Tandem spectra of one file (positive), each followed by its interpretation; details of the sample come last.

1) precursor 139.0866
(93.0451, 4)
(93.0702, 2)
(94.0656, 2)
(95.0607, 2)
(96.0685, 5)
(108.0684, 3)
(109.0762, 50) (C6H9N2+ loss of CH2O)
(111.0555, 3)
(121.0760, 100) (C7H9N2+ loss of H2O)
(139.0863, 63) (C7H11N2O+ (precursor))
C7H11N2O+; most likely C7H10N2O as [M+H]+. No structure assigned. (p = 0.93). Observed at 7.5 min.
Structure candidates for C7H10N2O [M+H]+, most likely first: 2-(3-methylpyrazin-2-yl)ethanol, Cc1nccnc1CCO: 30%; 2-(6-methylpyrazin-2-yl)ethanol, Cc1cncc(CCO)n1: 21%; 2-(5-methylpyrazin-2-yl)ethanol, Cc1cnc(CCO)cn1: 5%; 3-(2-methyl-1H-imidazol-5-yl)prop-2-en-1-ol, Cc1ncc(C=CCO)[nH]1: 3%; not listed: 41%

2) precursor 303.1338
(72.0814, 5) (C4H10N+)
(86.0969, 3)
(144.1214, 3)
(195.0916, 100) (C13H11N2+)
(206.0837, 3)
(207.0916, 12) (C14H11N2+ loss of C2H8O4)
(225.1021, 5) (C14H13N2O+ loss of C2H6O3)
(267.1124, 3)
(285.1231, 67) (C16H17N2O3+ loss of H2O)
(303.1337, 50) (C16H19N2O4+ (precursor))
The ion is C16H19N2O4+. (p = 1.00). Observed at 7.7 min.

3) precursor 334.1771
(70.0658, 100) (C4H8N+)
(71.0691, 23)
(86.0970, 24) (C5H12N+)
(116.0709, 16) (C5H10NO2+)
(120.0810, 26) (C8H10N+)
(121.0844, 18)
(187.1078, 28) (C8H15N2O3+)
(188.1112, 25)
(264.1422, 11)
(317.1558, 10)
C17H24N3O4+; most likely C17H23N3O4 as [M+H]+. No structure assigned. (p = 0.98). Observed at 7.8 min.

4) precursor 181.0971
(70.0658, 19) (C4H8N+)
(91.0547, 4) (C7H7+ loss of C2H6N2O2)
(93.0703, 10) (C7H9+ loss of C2H4N2O2)
(121.0649, 100) (C8H9O+ loss of CH4N2O)
(133.0760, 6) (C8H9N2+ loss of CH4O2)
(135.0917, 6) (C8H11N2+ loss of CH2O2)
(145.0757, 4) (C9H9N2+ loss of 2 H2O)
(153.1021, 34) (C8H13N2O+ loss of CO)
(163.0867, 6) (C9H11N2O+ loss of H2O)
(181.0974, 18) (C9H13N2O2+ (precursor))
The ion is C9H13N2O2+. (p = 1.00). Observed at 7.9 min.

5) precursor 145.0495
(71.0135, 4) (C3H3O2+ loss of C3H6O2)
(71.0498, 12) (C4H7O+ loss of C2H2O3)
(85.0290, 100) (C4H5O2+ loss of C2H4O2)
(89.0602, 8) (C4H9O2+ loss of C2O2)
(95.0132, 6) (C5H3O2+ loss of CH6O2)
(99.0445, 23) (C5H7O2+ loss of CH2O2)
(117.0701, 6)
(121.9664, 19)
(122.0194, 22)
(145.0498, 5) (C6H9O4+ (precursor))
The ion is C6H9O4+. (p = 1.00). Observed at 8.0 min.

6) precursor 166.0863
(70.0658, 38) (C4H8N+ loss of C5H4O2)
(94.0652, 53) (C6H8N+ loss of C3H4O2)
(100.0398, 62) (C4H6NO2+ loss of C5H6)
(108.0443, 40) (C6H6NO+ loss of C3H6O)
(122.0604, 71) (C7H8NO+ loss of C2H4O)
(126.0551, 100) (C6H8NO2+ loss of C3H4)
(140.0705, 58) (C7H10NO2+ loss of C2H2)
(140.1267, 77)
(150.0545, 76) (C8H8NO2+ loss of CH4)
(150.0911, 63)
The ion is C9H12NO2+. (p = 0.99). Observed at 8.0 min.

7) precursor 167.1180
(80.0500, 5) (C5H6N+ loss of C4H9NO)
(107.0858, 8) (C8H11+ loss of CH4N2O)
(121.0844, 6)
(122.0683, 9)
(123.0918, 55) (C7H11N2+ loss of C2H4O)
(126.0914, 7) (C7H12NO+ loss of C2H3N)
(139.0863, 11) (C7H11N2O+ loss of C2H4)
(149.0709, 7)
(149.1072, 100) (C9H13N2+ loss of H2O)
(167.1174, 85) (C9H15N2O+ (precursor))
The ion is C9H15N2O+. (p = 0.99). Observed at 8.2 min.

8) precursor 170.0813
(70.0658, 32) (C4H8N+)
(72.0814, 24) (C4H10N+ loss of C4H2O3)
(73.0291, 21) (C3H5O2+ loss of C5H7NO)
(98.0605, 84) (C5H8NO+ loss of C3H4O2)
(120.0446, 100) (C7H6NO+ loss of CH6O2)
(124.0394, 70) (C6H6NO2+ loss of C2H6O)
(124.0758, 52) (C7H10NO+ loss of CH2O2)
(152.0703, 50) (C8H10NO2+ loss of H2O)
(152.1068, 18)
(170.0803, 95) (C8H12NO3+ (precursor))
The ion is C8H12NO3+. (p = 0.99). Observed at 8.3 min.

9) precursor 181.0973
(70.0658, 9) (C4H8N+)
(82.0657, 3) (C5H8N+ loss of C4H5NO2)
(122.0683, 7)
(125.0711, 17) (C6H9N2O+ loss of C3H4O)
(135.0917, 28) (C8H11N2+ loss of CH2O2)
(151.1229, 5)
(153.1021, 5) (C8H13N2O+ loss of CO)
(163.0865, 13) (C9H11N2O+ loss of H2O)
(163.1229, 6)
(181.0971, 100) (C9H13N2O2+ (precursor))
The ion is C9H13N2O2+. (p = 0.98). Observed at 8.4 min.

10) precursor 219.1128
(91.0547, 7) (C7H7+)
(120.0810, 100) (C8H10N+ loss of C4H5NO2)
(146.0964, 11) (C10H12N+ loss of C2H3NO2)
(159.0918, 5) (C10H11N2+ loss of C2H4O2)
(159.1168, 10)
(160.0757, 11) (C10H10NO+ loss of C2H5NO)
(173.0803, 8)
(174.0912, 7) (C11H12NO+ loss of CH3NO)
(191.1177, 10) (C11H15N2O+ loss of CO)
(219.1129, 25) (C12H15N2O2+ (precursor))
C12H15N2O2+; most likely C12H14N2O2 as [M+H]+. No structure assigned. Class: Carboxylic acids and derivatives. (p = 0.91). Observed at 8.4 min.
Structure candidates for C12H14N2O2 [M+H]+, most likely first: Cyclo(L-Phe-Ala), CC1NC(=O)C(Cc2ccccc2)NC1=O: 11%; not listed: 89%

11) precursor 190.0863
(118.0654, 5) (C8H8N+ loss of C3H4O2)
(122.0603, 4)
(130.0654, 4)
(132.0444, 3)
(146.0600, 100) (C9H8NO+ loss of C2H4O)
(150.0913, 17)
(164.0698, 4)
(164.1068, 3)
(174.0549, 16) (C10H8NO2+ loss of CH4)
(174.0907, 7)
The ion is C11H12NO2+. (p = 1.00). Observed at 8.6 min.

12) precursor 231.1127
(91.0547, 26) (C7H7+)
(105.0702, 36) (C8H9+)
(119.0858, 23) (C9H11+)
(120.0811, 26) (C8H10N+)
(121.0844, 34)
(145.1011, 26) (C11H13+ loss of C2H2N2O2)
(159.1169, 27) (C12H15+ loss of CN2O2)
(187.1481, 24)
(215.0820, 100) (C12H11N2O2+ loss of CH4)
(215.1433, 31)
The ion is C13H15N2O2+. Another ion of the same compound would help confirm this. (p = 0.96). Observed at 8.7 min.

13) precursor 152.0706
(79.0548, 9) (C6H7+ loss of C2H3NO2)
(96.0448, 6) (C5H6NO+ loss of C3H4O)
(106.0654, 30) (C7H8N+ loss of CH2O2)
(107.0494, 5) (C7H7O+ loss of CH3NO)
(107.0858, 3)
(109.1014, 5)
(110.0603, 14) (C6H8NO+ loss of C2H2O)
(124.1122, 6)
(134.0600, 88) (C8H8NO+ loss of H2O)
(152.0704, 100) (C8H10NO2+ (precursor))
The ion is C8H10NO2+. (p = 1.00). Observed at 8.8 min.

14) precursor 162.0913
(80.0500, 2) (C5H6N+ loss of C5H6O)
(117.0700, 3) (C9H9+ loss of CH3NO)
(118.0653, 2) (C8H8N+ loss of C2H4O)
(119.0731, 3)
(120.0809, 31) (C8H10N+ loss of C2H2O)
(134.0599, 3) (C8H8NO+ loss of C2H4)
(134.0963, 11) (C9H12N+ loss of CO)
(144.0806, 6) (C10H10N+ loss of H2O)
(147.0678, 2)
(162.0911, 100) (C10H12NO+ (precursor))
The ion is C10H12NO+. (p = 1.00). Observed at 8.9 min.

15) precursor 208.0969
(121.0650, 100) (C8H9O+ loss of C3H5NO2)
(131.0731, 13) (C9H9N+•)
(138.0913, 56) (C8H12NO+ loss of C3H2O2)
(144.0806, 11) (C10H10N+ loss of CH2O2 + H2O)
(146.0963, 20) (C10H12N+ loss of CH2O3)
(148.0754, 13) (C9H10NO+ loss of C2H4O2)
(162.0911, 15) (C10H12NO+ loss of CH2O2)
(163.1230, 13)
(190.0861, 67) (C11H12NO2+ loss of H2O)
(208.0966, 76) (C11H14NO3+ (precursor))
C11H14NO3+; most likely C11H13NO3 as [M+H]+. No structure assigned. (p = 0.83). Observed at 9.1 min.

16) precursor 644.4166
(84.0813, 100) (C5H10N+)
(93.0704, 31) (C7H9+)
(95.0860, 34) (C7H11+)
(130.0864, 88) (C6H12NO2+)
(133.1012, 33) (C10H13+)
(159.1168, 33) (C12H15+)
(161.1324, 33) (C12H17+)
(187.1116, 28) (C13H15O+)
(203.1794, 44) (C15H23+)
(324.1441, 43) (C16H22NO6+)
The ion is C37H58NO8+. (p = 0.98). Observed at 9.3 min.

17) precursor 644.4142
(84.0813, 100) (C5H10N+)
(93.0703, 30) (C7H9+)
(95.0860, 36) (C7H11+)
(130.0864, 87) (C6H12NO2+)
(133.1012, 31) (C10H13+)
(159.1169, 37) (C12H15+)
(161.1325, 32) (C12H17+)
(187.1117, 28) (C13H15O+)
(203.1794, 39) (C15H23+)
(324.1440, 47) (C16H22NO6+)
The ion is C37H58NO8+. (p = 0.98). Observed at 9.4 min.

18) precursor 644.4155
(84.0814, 100) (C5H10N+)
(93.0704, 31) (C7H9+)
(95.0860, 34) (C7H11+)
(130.0864, 94) (C6H12NO2+)
(133.1013, 33) (C10H13+)
(159.1168, 34) (C12H15+)
(161.1326, 36) (C12H17+)
(187.1117, 29) (C13H15O+)
(203.1795, 43) (C15H23+)
(324.1437, 48) (C16H22NO6+)
The ion is C37H58NO8+. (p = 0.98). Observed at 9.4 min.

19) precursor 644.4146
(84.0814, 100) (C5H10N+)
(93.0704, 30) (C7H9+)
(95.0860, 40) (C7H11+)
(130.0864, 93) (C6H12NO2+)
(133.1013, 33) (C10H13+)
(159.1169, 36) (C12H15+)
(161.1325, 34) (C12H17+)
(187.1118, 29) (C13H15O+)
(203.1795, 45) (C15H23+)
(324.1441, 51) (C16H22NO6+)
The ion is C37H58NO8+. (p = 0.98). Observed at 9.4 min.

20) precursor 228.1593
(100.0397, 61) (C4H6NO2+)
(107.0859, 50) (C8H11+)
(109.1015, 40) (C8H13+)
(114.0916, 65) (C6H12NO+)
(123.1170, 63) (C9H15+)
(147.1168, 67) (C11H15+ loss of CH7NO3)
(164.1434, 38) (C11H18N+ loss of CH2O2 + H2O)
(165.1274, 93) (C11H17O+ loss of CH5NO2)
(182.1540, 100) (C11H20NO+ loss of CH2O2)
(193.1223, 54) (C12H17O2+ loss of H2O + NH3)
The ion is C12H22NO3+. (p = 1.00). Observed at 9.5 min.

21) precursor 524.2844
(95.0861, 37) (C7H11+)
(107.0860, 54) (C8H11+)
(152.0343, 99) (C7H6NO3+)
(153.0379, 36)
(208.0962, 39) (C11H14NO3+)
(236.0916, 100) (C12H14NO4+)
(237.0950, 72)
(268.1179, 54) (C13H18NO5+)
(269.1214, 45)
(497.0851, 37)
The ion is C27H42NO9+. (p = 0.93). Observed at 9.5 min.

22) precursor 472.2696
(91.0547, 20) (C7H7+)
(105.0703, 25) (C8H9+)
(107.0859, 100) (C8H11+)
(110.0604, 20) (C6H8NO+)
(131.0856, 30) (C10H11+)
(159.1168, 96) (C12H15+)
(172.0882, 74) (C12H12O+•)
(187.1118, 68) (C13H15O+)
(230.0812, 22) (C13H12NO3+)
(404.2225, 28) (C26H30NO3+ loss of CH8O3)
The ion is C27H38NO6+. (p = 0.97). Observed at 9.5 min.

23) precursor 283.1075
(185.0709, 44) (C11H9N2O+ loss of C5H6O2)
(206.0837, 14) (C14H10N2+•)
(207.0915, 13) (C14H11N2+ loss of C2H4O3)
(211.0865, 9) (C13H11N2O+ loss of C3H4O2)
(222.0786, 66) (C14H10N2O+•)
(223.0864, 41) (C14H11N2O+ loss of C2H4O2)
(235.0864, 48) (C15H11N2O+ loss of CH4O2)
(247.0864, 17) (C16H11N2O+ loss of 2 H2O)
(265.0969, 41) (C16H13N2O2+ loss of H2O)
(283.1077, 100) (C16H15N2O3+ (precursor))
C16H15N2O3+; most likely C16H14N2O3 as [M+H]+. No structure assigned. (p = 0.86). Observed at 9.7 min.
Structure candidates, most likely first: O=C(CO)CCC(=O)c1nccc2c1[nH]c1ccccc12 as [M+H]+ (in silico): 13%; 3,4,5-trihydroxy-1-(9H-pyrido[3,4-b]indol-1-yl)pentan-1-one, O=C(CC(O)C(O)CO)c1nccc2c1[nH]c1ccccc12 as [M+H-H2O]+: 7%; OCC(O)C1C=C(O)c2nccc3c4ccccc4n1c23 as [M+H]+ (in silico): 3%; not listed: 77%

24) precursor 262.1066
(86.0970, 35)
(91.0547, 34) (C7H7+)
(108.0447, 65) (C6H6NO+)
(120.0810, 38) (C8H10N+)
(124.0394, 25) (C6H6NO2+)
(130.0652, 100) (C9H8N+)
(156.0808, 33) (C11H10N+)
(176.0704, 48) (C10H10NO2+ loss of C4H6O2)
(216.1014, 27) (C13H14NO2+ loss of CH2O2)
(262.1065, 100) (C14H16NO4+ (precursor))
The ion is C14H16NO4+. (p = 0.94). Observed at 9.7 min.

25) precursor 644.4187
(84.0813, 100) (C5H10N+)
(93.0703, 33) (C7H9+)
(95.0860, 36) (C7H11+)
(130.0863, 92) (C6H12NO2+)
(133.1012, 33) (C10H13+)
(159.1168, 38) (C12H15+)
(161.1324, 29) (C12H17+)
(187.1117, 28) (C13H15O+)
(203.1795, 39) (C15H23+)
(324.1437, 49) (C16H22NO6+)
The ion is C37H58NO8+. (p = 0.98). Observed at 9.7 min.

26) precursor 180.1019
(120.0808, 4) (C8H10N+ loss of C2H4O2)
(121.0649, 6) (C8H9O+ loss of C2H5NO)
(124.0759, 2) (C7H10NO+ loss of C3H4O)
(133.0522, 5) (C8H7NO+•)
(134.0600, 4) (C8H8NO+ loss of C2H6O)
(136.1118, 5) (C9H14N+ loss of CO2)
(138.0910, 2) (C8H12NO+ loss of C2H2O)
(147.0677, 12) (C9H9NO+•)
(162.0912, 39) (C10H12NO+ loss of H2O)
(180.1017, 100) (C10H14NO2+ (precursor))
The ion is C10H14NO2+. (p = 1.00). Observed at 9.8 min.

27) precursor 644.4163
(84.0814, 100) (C5H10N+)
(93.0704, 34) (C7H9+)
(95.0860, 34) (C7H11+)
(130.0864, 89) (C6H12NO2+)
(133.1012, 32) (C10H13+)
(159.1169, 44) (C12H15+)
(161.1324, 32) (C12H17+)
(187.1118, 30) (C13H15O+)
(203.1795, 44) (C15H23+)
(324.1440, 49) (C16H22NO6+)
The ion is C37H58NO8+. (p = 0.98). Observed at 9.8 min.

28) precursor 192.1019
(105.0703, 5) (C8H9+ loss of C3H5NO2)
(108.0813, 11) (C7H10N+ loss of C4H4O2)
(120.0809, 4) (C8H10N+ loss of C3H4O2)
(124.0395, 3) (C6H6NO2+ loss of C5H8)
(132.0808, 5) (C9H10N+ loss of C2H4O2)
(150.0912, 23) (C9H12NO+ loss of C2H2O)
(164.0706, 65) (C9H10NO2+ loss of C2H4)
(164.1060, 3)
(174.0910, 16) (C11H12NO+ loss of H2O)
(192.1018, 100) (C11H14NO2+ (precursor))
The ion is C11H14NO2+. (p = 1.00). Observed at 9.8 min.

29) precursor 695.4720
(81.0705, 49) (C6H9+)
(95.0860, 59) (C7H11+)
(107.0859, 100) (C8H11+)
(121.1014, 50) (C9H13+)
(123.0807, 63) (C8H11O+)
(123.1170, 51) (C9H15+)
(125.0962, 73) (C8H13O+)
(129.0912, 65) (C7H13O2+)
(153.0910, 74) (C9H13O2+)
(169.1221, 52) (C10H17O2+)
Best ion formula, uncertain: C39H67O10+. (p = 0.79). Observed at 9.9 min.
Structure candidates for C39H66O10 [M+H]+, most likely first: CC1CC(C)C(O)(CO)OC1C1CC(C)C(C2(C)CCC(C3(C)CC(C)C4(OC(CC5CCC(C)C(C(C)C(=O)O)O5)CCC4C)O3)O2)O1: 9%; COC1CC(CC2CCC(C)C(C(C)C(=O)O)O2)OC2(OC(C)(C3CCC(C)(C4OC(C5OC(O)C(C)CC5C)CC4C)O3)CC2C)C1C: 5%; CC(=CC(C)C(=O)O)CCC(O)CC1CC(O)C(C)C2(O1)OC(C)(C1CCC(C)(C3OC(C4OC(CO)C(C)CC4C)CC3C)O1)CC2C: 4%; not listed: 82%

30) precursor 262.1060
(91.0548, 37) (C7H7+)
(103.0547, 15) (C8H7+)
(120.0811, 32) (C8H10N+)
(130.0653, 100) (C9H8N+)
(156.0808, 38) (C11H10N+)
(176.0706, 51) (C10H10NO2+ loss of C4H6O2)
(184.0757, 24) (C12H10NO+ loss of C2H6O3)
(216.1020, 28) (C13H14NO2+ loss of CH2O2)
(244.0972, 9) (C14H14NO3+ loss of H2O)
(262.1087, 93) (C14H16NO4+ (precursor))
C14H16NO4+; most likely C14H15NO4 as [M+H]+. No structure assigned. (p = 0.93). Observed at 10.1 min.

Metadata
Mass spectrometer: Q Exactive
Extract: ethyl acetate
Run type: medium control
Medium: modified MYM agar
Project: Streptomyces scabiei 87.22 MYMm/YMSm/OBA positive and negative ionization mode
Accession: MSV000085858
